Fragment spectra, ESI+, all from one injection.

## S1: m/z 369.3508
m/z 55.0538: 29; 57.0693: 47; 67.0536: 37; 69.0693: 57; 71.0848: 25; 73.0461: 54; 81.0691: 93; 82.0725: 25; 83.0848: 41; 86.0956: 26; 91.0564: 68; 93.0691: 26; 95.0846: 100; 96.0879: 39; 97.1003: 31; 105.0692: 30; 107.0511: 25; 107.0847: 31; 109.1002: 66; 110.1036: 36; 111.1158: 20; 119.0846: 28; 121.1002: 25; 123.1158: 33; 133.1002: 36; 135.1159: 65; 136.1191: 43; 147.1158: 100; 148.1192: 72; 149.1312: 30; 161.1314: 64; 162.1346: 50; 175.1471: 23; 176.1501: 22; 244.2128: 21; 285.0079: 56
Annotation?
The ion is best explained as C27H45+. Retention time: 931 s.
Peaks: m/z 55.0538 C4H7+; m/z 57.0693 C4H9+; m/z 67.0536 C5H7+; m/z 69.0693 C5H9+; m/z 71.0848 C5H11+; m/z 81.0691 C6H9+; m/z 83.0848 C6H11+; m/z 93.0691 C7H9+; m/z 95.0846 C7H11+; m/z 97.1003 C7H13+; m/z 105.0692 C8H9+; m/z 107.0847 C8H11+; m/z 109.1002 C8H13+; m/z 111.1158 C8H15+; m/z 119.0846 C9H11+; m/z 121.1002 C9H13+; m/z 123.1158 C9H15+; m/z 133.1002 C10H13+; m/z 135.1159 C10H15+; m/z 147.1158 C11H15+; m/z 149.1312 C11H17+; m/z 161.1314 C12H17+; m/z 175.1471 C13H19+

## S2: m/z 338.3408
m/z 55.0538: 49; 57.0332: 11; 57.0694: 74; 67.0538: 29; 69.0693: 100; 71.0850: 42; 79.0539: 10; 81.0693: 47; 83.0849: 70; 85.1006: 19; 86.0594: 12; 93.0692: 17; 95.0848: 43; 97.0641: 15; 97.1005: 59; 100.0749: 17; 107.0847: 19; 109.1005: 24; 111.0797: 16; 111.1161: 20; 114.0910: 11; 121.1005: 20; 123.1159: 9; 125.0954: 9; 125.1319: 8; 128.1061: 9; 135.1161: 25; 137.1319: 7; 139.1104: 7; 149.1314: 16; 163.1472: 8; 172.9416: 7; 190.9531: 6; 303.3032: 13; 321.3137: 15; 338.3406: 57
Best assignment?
[M+H]+ of FA 22:1 amide, C22H43NO; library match, given at the level the spectrum supports. Compound class: fatty acid amide. Retention time: 931 s.
Peaks: m/z 55.0538 C4H7+; m/z 57.0332 C3H5O+; m/z 57.0694 C4H9+; m/z 67.0538 C5H7+; m/z 69.0693 C5H9+; m/z 71.0850 C5H11+; m/z 81.0693 C6H9+; m/z 83.0849 C6H11+; m/z 85.1006 C6H13+; m/z 86.0594 C4H8NO+; m/z 93.0692 C7H9+; m/z 95.0848 C7H11+; m/z 97.0641 C6H9O+; m/z 97.1005 C7H13+; m/z 100.0749 C5H10NO+; m/z 107.0847 C8H11+; m/z 109.1005 C8H13+; m/z 111.0797 C7H11O+; m/z 111.1161 C8H15+; m/z 114.0910 C6H12NO+; m/z 121.1005 C9H13+; m/z 123.1159 C9H15+; m/z 125.0954 C8H13O+; m/z 125.1319 C9H17+; m/z 128.1061 C7H14NO+; m/z 135.1161 C10H15+; m/z 137.1319 C10H17+; m/z 139.1104 C9H15O+; m/z 149.1314 C11H17+; m/z 163.1472 C12H19+; m/z 338.3406 C22H44NO+ precursor

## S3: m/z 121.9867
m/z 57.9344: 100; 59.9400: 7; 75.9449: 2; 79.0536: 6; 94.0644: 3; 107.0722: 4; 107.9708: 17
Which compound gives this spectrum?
Unknown. Retention time: 930 s.

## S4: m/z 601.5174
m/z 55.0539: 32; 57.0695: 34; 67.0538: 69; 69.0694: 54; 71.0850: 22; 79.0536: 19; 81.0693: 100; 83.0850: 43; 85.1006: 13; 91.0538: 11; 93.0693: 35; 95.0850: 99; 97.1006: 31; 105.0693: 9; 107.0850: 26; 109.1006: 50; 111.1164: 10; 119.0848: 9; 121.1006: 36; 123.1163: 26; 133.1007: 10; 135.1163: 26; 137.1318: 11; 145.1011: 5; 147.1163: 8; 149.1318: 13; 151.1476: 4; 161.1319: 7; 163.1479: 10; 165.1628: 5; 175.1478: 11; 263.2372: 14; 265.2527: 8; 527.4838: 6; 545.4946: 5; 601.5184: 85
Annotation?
Ion C39H69O4+, likely [M+H-H2O]+ of C39H70O5; structure open. Likely class: Glycerolipids. Retention time: 934 s.
Peaks: m/z 55.0539 C4H7+; m/z 57.0695 C4H9+; m/z 67.0538 C5H7+; m/z 69.0694 C5H9+; m/z 71.0850 C5H11+; m/z 79.0536 C6H7+; m/z 81.0693 C6H9+; m/z 83.0850 C6H11+; m/z 85.1006 C6H13+; m/z 91.0538 C7H7+; m/z 93.0693 C7H9+; m/z 95.0850 C7H11+; m/z 97.1006 C7H13+; m/z 105.0693 C8H9+; m/z 107.0850 C8H11+; m/z 109.1006 C8H13+; m/z 111.1164 C8H15+; m/z 119.0848 C9H11+; m/z 121.1006 C9H13+; m/z 123.1163 C9H15+; m/z 133.1007 C10H13+; m/z 135.1163 C10H15+; m/z 137.1318 C10H17+; m/z 145.1011 C11H13+; m/z 147.1163 C11H15+; m/z 149.1318 C11H17+; m/z 151.1476 C11H19+; m/z 161.1319 C12H17+; m/z 163.1479 C12H19+; m/z 165.1628 C12H21+; m/z 175.1478 C13H19+; m/z 601.5184 C39H69O4+ precursor

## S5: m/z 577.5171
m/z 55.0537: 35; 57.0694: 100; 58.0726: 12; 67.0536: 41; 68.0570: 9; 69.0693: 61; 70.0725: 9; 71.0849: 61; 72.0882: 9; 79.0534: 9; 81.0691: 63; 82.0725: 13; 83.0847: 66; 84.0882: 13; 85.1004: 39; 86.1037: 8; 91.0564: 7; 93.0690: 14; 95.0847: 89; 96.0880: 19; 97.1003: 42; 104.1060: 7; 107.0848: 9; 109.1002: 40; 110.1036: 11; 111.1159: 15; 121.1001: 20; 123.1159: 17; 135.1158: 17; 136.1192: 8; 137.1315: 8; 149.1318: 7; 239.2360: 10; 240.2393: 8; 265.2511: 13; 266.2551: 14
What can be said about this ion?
The ion is C37H69O4+. Likely class: Glycerolipids. Retention time: 927 s.
Peaks: m/z 55.0537 C4H7+; m/z 57.0694 C4H9+; m/z 67.0536 C5H7+; m/z 69.0693 C5H9+; m/z 71.0849 C5H11+; m/z 79.0534 C6H7+; m/z 81.0691 C6H9+; m/z 83.0847 C6H11+; m/z 85.1004 C6H13+; m/z 93.0690 C7H9+; m/z 95.0847 C7H11+; m/z 97.1003 C7H13+; m/z 107.0848 C8H11+; m/z 109.1002 C8H13+; m/z 111.1159 C8H15+; m/z 121.1001 C9H13+; m/z 123.1159 C9H15+; m/z 135.1158 C10H15+; m/z 137.1315 C10H17+; m/z 149.1318 C11H17+; m/z 239.2360 C16H31O+; m/z 265.2511 C18H33O+

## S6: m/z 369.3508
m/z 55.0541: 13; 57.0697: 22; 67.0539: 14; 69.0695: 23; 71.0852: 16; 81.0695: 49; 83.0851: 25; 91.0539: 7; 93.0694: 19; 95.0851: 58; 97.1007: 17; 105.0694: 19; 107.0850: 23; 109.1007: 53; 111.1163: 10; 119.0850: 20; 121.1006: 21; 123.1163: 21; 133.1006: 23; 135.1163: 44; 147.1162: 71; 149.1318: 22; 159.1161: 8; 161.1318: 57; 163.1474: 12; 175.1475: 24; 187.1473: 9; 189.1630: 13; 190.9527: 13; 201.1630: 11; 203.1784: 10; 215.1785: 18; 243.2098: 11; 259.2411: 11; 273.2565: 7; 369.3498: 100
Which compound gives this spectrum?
The ion is C27H45+. Likely class: Steroids and steroid derivatives. Retention time: 930 s.
Peaks: m/z 55.0541 C4H7+; m/z 57.0697 C4H9+; m/z 67.0539 C5H7+; m/z 69.0695 C5H9+; m/z 71.0852 C5H11+; m/z 81.0695 C6H9+; m/z 83.0851 C6H11+; m/z 91.0539 C7H7+; m/z 93.0694 C7H9+; m/z 95.0851 C7H11+; m/z 97.1007 C7H13+; m/z 105.0694 C8H9+; m/z 107.0850 C8H11+; m/z 109.1007 C8H13+; m/z 111.1163 C8H15+; m/z 119.0850 C9H11+; m/z 121.1006 C9H13+; m/z 123.1163 C9H15+; m/z 133.1006 C10H13+; m/z 135.1163 C10H15+; m/z 147.1162 C11H15+; m/z 149.1318 C11H17+; m/z 159.1161 C12H15+; m/z 161.1318 C12H17+; m/z 163.1474 C12H19+; m/z 175.1475 C13H19+; m/z 187.1473 C14H19+; m/z 189.1630 C14H21+; m/z 201.1630 C15H21+; m/z 203.1784 C15H23+; m/z 215.1785 C16H23+; m/z 243.2098 C18H27+; m/z 259.2411 C19H31+; m/z 273.2565 C20H33+; m/z 369.3498 C27H45+ precursor

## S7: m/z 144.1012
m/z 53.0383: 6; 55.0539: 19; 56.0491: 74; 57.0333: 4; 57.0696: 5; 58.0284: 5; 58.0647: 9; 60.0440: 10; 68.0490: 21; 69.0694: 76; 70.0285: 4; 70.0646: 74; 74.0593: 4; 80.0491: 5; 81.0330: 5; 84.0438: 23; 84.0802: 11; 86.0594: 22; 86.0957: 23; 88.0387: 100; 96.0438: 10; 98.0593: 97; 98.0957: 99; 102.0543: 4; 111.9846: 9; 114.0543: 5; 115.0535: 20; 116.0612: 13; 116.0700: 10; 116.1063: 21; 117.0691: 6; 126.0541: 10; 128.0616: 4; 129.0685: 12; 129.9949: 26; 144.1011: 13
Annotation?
The ion is C7H14NO2+. Retention time: 933 s.
Peaks: m/z 53.0383 C4H5+; m/z 55.0539 C4H7+; m/z 56.0491 C3H6N+; m/z 57.0333 C3H5O+; m/z 57.0696 C4H9+; m/z 58.0284 C2H4NO+; m/z 58.0647 C3H8N+; m/z 60.0440 C2H6NO+; m/z 68.0490 C4H6N+; m/z 69.0694 C5H9+; m/z 70.0646 C4H8N+; m/z 80.0491 C5H6N+; m/z 81.0330 C5H5O+; m/z 84.0438 C4H6NO+; m/z 84.0802 C5H10N+; m/z 86.0594 C4H8NO+; m/z 86.0957 C5H12N+; m/z 88.0387 C3H6NO2+; m/z 96.0438 C5H6NO+; m/z 98.0593 C5H8NO+; m/z 98.0957 C6H12N+; m/z 102.0543 C4H8NO2+; m/z 114.0543 C5H8NO2+; m/z 116.0700 C5H10NO2+; m/z 116.1063 C6H14NO+; m/z 144.1011 C7H14NO2+ precursor

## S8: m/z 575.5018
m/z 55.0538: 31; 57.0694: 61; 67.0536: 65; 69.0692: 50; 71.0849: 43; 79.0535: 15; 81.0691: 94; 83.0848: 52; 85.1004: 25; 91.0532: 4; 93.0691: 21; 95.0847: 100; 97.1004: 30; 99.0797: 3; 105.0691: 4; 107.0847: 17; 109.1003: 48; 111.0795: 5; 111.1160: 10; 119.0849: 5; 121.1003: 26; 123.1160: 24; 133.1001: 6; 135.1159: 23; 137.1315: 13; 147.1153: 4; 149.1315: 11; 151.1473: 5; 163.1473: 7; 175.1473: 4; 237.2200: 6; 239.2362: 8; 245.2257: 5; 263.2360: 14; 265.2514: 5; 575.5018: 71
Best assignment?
The ion is C37H67O4+. Likely class: Glycerolipids. Retention time: 928 s.
Peaks: m/z 55.0538 C4H7+; m/z 57.0694 C4H9+; m/z 67.0536 C5H7+; m/z 69.0692 C5H9+; m/z 71.0849 C5H11+; m/z 79.0535 C6H7+; m/z 81.0691 C6H9+; m/z 83.0848 C6H11+; m/z 85.1004 C6H13+; m/z 91.0532 C7H7+; m/z 93.0691 C7H9+; m/z 95.0847 C7H11+; m/z 97.1004 C7H13+; m/z 105.0691 C8H9+; m/z 107.0847 C8H11+; m/z 109.1003 C8H13+; m/z 111.0795 C7H11O+; m/z 111.1160 C8H15+; m/z 119.0849 C9H11+; m/z 121.1003 C9H13+; m/z 123.1160 C9H15+; m/z 133.1001 C10H13+; m/z 135.1159 C10H15+; m/z 137.1315 C10H17+; m/z 149.1315 C11H17+; m/z 151.1473 C11H19+; m/z 163.1473 C12H19+; m/z 237.2200 C16H29O+; m/z 239.2362 C16H31O+; m/z 263.2360 C18H31O+; m/z 265.2514 C18H33O+; m/z 575.5018 C37H67O4+ precursor

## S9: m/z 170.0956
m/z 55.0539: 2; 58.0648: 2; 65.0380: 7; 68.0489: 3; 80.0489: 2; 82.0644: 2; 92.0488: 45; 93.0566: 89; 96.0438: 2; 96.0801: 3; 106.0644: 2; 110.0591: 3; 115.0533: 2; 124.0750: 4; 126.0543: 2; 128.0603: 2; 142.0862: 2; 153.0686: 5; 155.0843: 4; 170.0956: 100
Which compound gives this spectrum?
The ion is C12H12N+. Likely class: Benzene and substituted derivatives. Retention time: 933 s.
Peaks: m/z 65.0380 C5H5+; m/z 92.0488 C6H6N+; m/z 93.0566 C6H7N+•; m/z 153.0686 C12H9+; m/z 170.0956 C12H12N+ precursor

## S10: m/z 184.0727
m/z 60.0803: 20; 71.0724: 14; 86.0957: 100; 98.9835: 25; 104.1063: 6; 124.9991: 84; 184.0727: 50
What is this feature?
The ion is C5H15NO4P+. Possibly formed in the source. Retention time: 928 s.
Peaks: m/z 60.0803 C3H10N+; m/z 86.0957 C5H12N+; m/z 98.9835 H4O4P+; m/z 104.1063 C5H14NO+; m/z 124.9991 C2H6O4P+; m/z 184.0727 C5H15NO4P+ precursor

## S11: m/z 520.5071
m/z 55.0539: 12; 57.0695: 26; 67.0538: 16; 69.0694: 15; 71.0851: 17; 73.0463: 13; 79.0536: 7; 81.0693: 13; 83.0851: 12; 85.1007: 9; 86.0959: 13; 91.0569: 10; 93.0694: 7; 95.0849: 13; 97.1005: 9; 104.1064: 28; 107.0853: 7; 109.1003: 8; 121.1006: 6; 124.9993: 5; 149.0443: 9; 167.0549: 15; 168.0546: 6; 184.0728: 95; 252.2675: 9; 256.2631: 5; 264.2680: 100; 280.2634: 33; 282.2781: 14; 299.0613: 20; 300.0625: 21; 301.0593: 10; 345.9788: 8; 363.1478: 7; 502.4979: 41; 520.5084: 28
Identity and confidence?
ceramide; Cer 18:1;O2/16:0; C34H67NO3; [M+H-H2O]+. Retention time: 933 s.
Peaks: m/z 55.0539 C4H7+; m/z 57.0695 C4H9+; m/z 67.0538 C5H7+; m/z 69.0694 C5H9+; m/z 71.0851 C5H11+; m/z 79.0536 C6H7+; m/z 81.0693 C6H9+; m/z 83.0851 C6H11+; m/z 85.1007 C6H13+; m/z 93.0694 C7H9+; m/z 95.0849 C7H11+; m/z 97.1005 C7H13+; m/z 107.0853 C8H11+; m/z 109.1003 C8H13+; m/z 121.1006 C9H13+; m/z 252.2675 C17H34N+; m/z 282.2781 C18H36NO+; m/z 520.5084 C34H66NO2+ precursor

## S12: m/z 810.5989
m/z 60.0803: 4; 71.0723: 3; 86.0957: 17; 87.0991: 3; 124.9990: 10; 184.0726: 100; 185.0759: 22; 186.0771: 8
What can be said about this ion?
[M+H]+ of PC 38:4, C46H84NO8P (rule-based lipid annotation). Retention time: 931 s.
Peaks: m/z 86.0957 C5H12N+; m/z 124.9990 C2H6O4P+; m/z 184.0726 C5H15NO4P+

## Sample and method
Sample origin: Homo sapiens
Instrument: Orbitrap Fusion Lumos
Preparation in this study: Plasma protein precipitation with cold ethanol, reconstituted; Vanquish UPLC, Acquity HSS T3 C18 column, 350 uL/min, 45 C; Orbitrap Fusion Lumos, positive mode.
Method: C18 HSS T3, positive mode
Extract: cold ethanol protein precipitation
Material: plasma (NIST SRM 1950)
Study: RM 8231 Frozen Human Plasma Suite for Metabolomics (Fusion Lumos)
